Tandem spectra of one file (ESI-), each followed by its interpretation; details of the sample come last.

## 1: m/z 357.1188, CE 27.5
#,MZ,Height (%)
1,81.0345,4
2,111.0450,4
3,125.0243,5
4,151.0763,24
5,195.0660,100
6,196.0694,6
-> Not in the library, but it fragments like Phloracetophenone 4'-O-glucoside (CC(=O)c1c(O)cc(OC2OC(CO)C(O)C(O)C2O)cc1O) offset by +28.0313 = +C2H4. (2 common, 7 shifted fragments) Formula C16H22O9, [M-H]-. The scaffold is a hypothesis.

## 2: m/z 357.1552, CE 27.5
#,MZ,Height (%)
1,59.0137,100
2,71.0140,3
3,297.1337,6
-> Composition C17H25O8-; not identified further.

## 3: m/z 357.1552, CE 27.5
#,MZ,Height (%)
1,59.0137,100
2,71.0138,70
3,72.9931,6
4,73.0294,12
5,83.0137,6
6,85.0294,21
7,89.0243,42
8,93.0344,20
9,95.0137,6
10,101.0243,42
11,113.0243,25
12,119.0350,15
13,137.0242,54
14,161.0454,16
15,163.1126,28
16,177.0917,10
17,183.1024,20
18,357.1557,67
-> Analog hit: 2-[1-hydroxy-1-(4-methoxyphenyl)propan-2-yl]oxy-6-(hydroxymethyl)oxane-3,4,5-triol | COc1ccc(C(O)C(C)OC2OC(CO)C(O)C(O)C2O)cc1 | [M-H]- | delta +14.0157 | +CH2. (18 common, 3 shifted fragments) Formula C17H26O8, [M-H]-. Treat the relationship as a lead only.

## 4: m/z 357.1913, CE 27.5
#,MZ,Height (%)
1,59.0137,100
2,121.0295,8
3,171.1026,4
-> Composition C18H29O7-; not identified further.

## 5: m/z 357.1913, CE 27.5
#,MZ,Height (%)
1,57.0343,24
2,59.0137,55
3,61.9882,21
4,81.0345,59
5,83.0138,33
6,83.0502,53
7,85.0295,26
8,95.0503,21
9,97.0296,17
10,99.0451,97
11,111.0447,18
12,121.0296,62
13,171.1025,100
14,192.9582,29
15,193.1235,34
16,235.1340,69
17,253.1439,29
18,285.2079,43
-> Composition C18H29O7-; not identified further.

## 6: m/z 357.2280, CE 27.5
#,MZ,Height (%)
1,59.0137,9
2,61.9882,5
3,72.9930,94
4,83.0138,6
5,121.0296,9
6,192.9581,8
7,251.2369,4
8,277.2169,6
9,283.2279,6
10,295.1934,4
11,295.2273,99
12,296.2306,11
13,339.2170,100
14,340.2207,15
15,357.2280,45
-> Likely formula C19H34O6 ([M-H]-, ion C19H33O6-).

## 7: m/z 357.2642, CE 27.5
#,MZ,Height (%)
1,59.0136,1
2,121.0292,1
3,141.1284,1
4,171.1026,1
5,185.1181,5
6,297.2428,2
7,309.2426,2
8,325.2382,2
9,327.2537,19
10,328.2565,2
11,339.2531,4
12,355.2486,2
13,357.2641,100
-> Likely formula C20H38O5 ([M-H]-, ion C20H37O5-). Class: Fatty Acyls.

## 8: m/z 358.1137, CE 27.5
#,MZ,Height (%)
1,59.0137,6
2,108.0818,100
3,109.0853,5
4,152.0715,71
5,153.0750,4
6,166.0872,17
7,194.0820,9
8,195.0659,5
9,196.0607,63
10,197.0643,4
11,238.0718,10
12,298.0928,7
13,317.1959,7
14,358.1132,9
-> Likely formula C15H21NO9 ([M-H]-, ion C15H20NO9-).

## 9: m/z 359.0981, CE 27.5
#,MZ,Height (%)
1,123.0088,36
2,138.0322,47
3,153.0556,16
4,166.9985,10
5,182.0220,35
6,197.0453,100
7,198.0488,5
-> Likely formula C15H20O10 ([M-H]-, ion C15H19O10-). Class: Tannins.

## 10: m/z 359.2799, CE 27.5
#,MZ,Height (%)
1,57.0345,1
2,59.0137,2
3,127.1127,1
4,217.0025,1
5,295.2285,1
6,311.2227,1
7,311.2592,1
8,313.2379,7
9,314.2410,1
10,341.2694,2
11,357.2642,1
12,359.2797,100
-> Likely formula C20H40O5 ([M-H]-, ion C20H39O5-). Class: Fatty Acyls.
Structure candidates for C20H40O5 [M-H]-, most likely first: ethyl 9,10,18-trihydroxyoctadecanoate, CCOC(=O)CCCCCCCC(O)C(O)CCCCCCCCO 0.10 | something else 0.90

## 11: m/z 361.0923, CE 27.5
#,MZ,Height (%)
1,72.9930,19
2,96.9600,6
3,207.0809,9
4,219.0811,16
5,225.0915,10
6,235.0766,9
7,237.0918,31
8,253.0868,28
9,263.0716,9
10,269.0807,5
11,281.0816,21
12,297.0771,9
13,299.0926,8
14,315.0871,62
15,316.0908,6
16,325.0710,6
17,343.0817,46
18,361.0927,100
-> Composition C18H17O8-; not identified further.

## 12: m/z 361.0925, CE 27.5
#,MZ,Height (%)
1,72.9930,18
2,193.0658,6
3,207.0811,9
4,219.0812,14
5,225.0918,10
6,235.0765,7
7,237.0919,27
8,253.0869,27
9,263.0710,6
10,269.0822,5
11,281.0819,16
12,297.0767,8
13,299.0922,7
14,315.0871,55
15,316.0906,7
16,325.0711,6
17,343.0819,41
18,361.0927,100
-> Composition C18H17O8-; not identified further.

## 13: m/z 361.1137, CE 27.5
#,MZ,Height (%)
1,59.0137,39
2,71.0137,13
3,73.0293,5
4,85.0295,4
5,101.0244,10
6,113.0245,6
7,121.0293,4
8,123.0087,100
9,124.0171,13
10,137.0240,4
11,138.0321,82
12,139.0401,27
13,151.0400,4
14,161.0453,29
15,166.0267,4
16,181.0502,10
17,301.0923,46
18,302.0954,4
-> Likely formula C13H18O8 ([M+CH3COO]-, ion C15H21O10-). Class: Organooxygen compounds.

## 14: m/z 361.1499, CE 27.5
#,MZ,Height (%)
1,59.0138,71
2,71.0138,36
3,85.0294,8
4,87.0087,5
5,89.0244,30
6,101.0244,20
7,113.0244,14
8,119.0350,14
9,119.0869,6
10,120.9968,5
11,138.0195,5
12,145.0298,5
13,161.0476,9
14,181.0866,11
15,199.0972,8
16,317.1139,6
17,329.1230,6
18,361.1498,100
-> Likely formula C16H26O9 ([M-H]-, ion C16H25O9-).

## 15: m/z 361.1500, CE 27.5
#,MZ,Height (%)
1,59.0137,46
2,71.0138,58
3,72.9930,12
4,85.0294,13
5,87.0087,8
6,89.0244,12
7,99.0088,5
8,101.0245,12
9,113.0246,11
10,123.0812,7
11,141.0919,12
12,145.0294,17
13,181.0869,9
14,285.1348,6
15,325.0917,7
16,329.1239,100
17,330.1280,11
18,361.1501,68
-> Likely formula C16H26O9 ([M-H]-, ion C16H25O9-).

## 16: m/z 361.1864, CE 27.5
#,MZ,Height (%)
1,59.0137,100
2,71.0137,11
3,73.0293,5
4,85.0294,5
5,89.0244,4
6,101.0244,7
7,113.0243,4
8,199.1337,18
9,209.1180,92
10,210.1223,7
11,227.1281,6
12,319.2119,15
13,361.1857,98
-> Best ion formula, uncertain: C17H29O8-.

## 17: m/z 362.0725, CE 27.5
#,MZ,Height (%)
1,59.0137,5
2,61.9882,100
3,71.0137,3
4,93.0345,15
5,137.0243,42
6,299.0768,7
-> Precursor ion composition C13H16NO11-; no structure assigned.

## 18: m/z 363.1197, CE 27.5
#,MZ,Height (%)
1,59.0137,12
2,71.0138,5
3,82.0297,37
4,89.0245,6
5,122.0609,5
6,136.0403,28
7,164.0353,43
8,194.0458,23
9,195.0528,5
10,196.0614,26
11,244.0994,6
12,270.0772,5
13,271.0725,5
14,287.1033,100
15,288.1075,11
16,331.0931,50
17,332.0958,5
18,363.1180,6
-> Likely formula C17H20N2O7 ([M-H]-, ion C17H19N2O7-).

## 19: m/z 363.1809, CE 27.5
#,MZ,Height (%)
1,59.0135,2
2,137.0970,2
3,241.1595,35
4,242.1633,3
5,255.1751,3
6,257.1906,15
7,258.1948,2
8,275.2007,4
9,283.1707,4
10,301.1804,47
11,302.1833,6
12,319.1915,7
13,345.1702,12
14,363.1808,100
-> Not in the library, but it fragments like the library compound (C=C1CC2(C(=O)O)CC1CCC2C1(C)CCCC2(C)C(=O)OC(O)C21) offset by +15.9949 = +O. (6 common, 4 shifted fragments) Ion C20H27O6-, neutral C20H28O6. Most simply an extra oxygen (hydroxylated or oxidized form), position undetermined. The formula is firmer than the structure.

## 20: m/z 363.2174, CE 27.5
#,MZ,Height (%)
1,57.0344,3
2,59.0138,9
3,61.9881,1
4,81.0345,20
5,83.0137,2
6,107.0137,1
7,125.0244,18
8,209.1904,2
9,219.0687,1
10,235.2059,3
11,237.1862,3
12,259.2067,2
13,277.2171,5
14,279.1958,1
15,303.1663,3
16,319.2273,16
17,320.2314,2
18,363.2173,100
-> Likely formula C21H32O5 ([M-H]-, ion C21H31O5-).
Structure candidates for C21H32O5 [M-H]-, most likely first: CC(=O)CCCCCCCCCCCCC(=O)c1c(O)cc(O)cc1O (in silico) 0.19 | something else 0.81

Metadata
Organism listed for the study: Salix chienii
Acquired on: Q Exactive
Title: Reference metabolome of Salix chienii, several tissues, redundant spectra removed
